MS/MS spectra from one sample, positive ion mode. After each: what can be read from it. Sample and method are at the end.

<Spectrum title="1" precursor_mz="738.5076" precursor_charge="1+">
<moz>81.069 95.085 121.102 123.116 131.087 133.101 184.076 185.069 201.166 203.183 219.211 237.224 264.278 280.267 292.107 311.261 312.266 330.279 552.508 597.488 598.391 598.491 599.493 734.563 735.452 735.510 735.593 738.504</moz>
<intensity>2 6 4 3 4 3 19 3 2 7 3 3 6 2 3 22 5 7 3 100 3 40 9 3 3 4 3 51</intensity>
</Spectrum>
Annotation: Level 4: C41H73NO8P+. Elutes at 602 s.
Assigned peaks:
121.102 C9H13+
131.087 C10H11+
184.076 C12H10NO+
311.261 C19H35O3+
738.504 C41H73NO8P+ precursor

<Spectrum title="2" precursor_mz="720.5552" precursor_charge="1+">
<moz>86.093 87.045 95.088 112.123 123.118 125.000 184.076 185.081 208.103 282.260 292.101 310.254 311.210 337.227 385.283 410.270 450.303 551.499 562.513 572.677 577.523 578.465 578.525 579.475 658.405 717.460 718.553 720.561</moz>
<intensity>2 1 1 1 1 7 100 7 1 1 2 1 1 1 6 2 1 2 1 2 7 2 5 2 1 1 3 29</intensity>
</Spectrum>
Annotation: phosphatidylcholine; PC 31:0; C39H78NO8P; [M+H]+. Elutes at 600 s.
Assigned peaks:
125.000 C2H6O4P+
184.076 C5H15NO4P+
577.523 C37H69O4+
720.561 C39H79NO8P+ precursor

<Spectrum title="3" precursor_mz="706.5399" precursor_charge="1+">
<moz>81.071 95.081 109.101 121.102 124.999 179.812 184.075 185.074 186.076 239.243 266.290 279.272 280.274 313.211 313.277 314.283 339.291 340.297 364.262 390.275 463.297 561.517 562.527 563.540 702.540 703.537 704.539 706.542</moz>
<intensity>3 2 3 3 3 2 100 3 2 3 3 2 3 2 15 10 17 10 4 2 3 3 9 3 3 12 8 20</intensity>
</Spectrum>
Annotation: Lipid: PC 30:0 (C38H76NO8P, [M+H]+). Elutes at 605 s.
Assigned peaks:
184.075 C5H15NO4P+
313.277 C19H37O3+
339.291 C21H39O3+
364.262 C18H39NO4P+

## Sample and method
Source: Mus musculus
Instrument: Bruker impact HD (Q-TOF)
Preparation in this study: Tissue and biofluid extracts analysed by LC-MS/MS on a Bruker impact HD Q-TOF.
Material: fetal brain
Treatment: saline (vehicle control)
Time: embryonic day 17.5
Dataset: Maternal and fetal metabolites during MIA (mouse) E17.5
Tags: Microbiome, pregnancy, fetomaternal
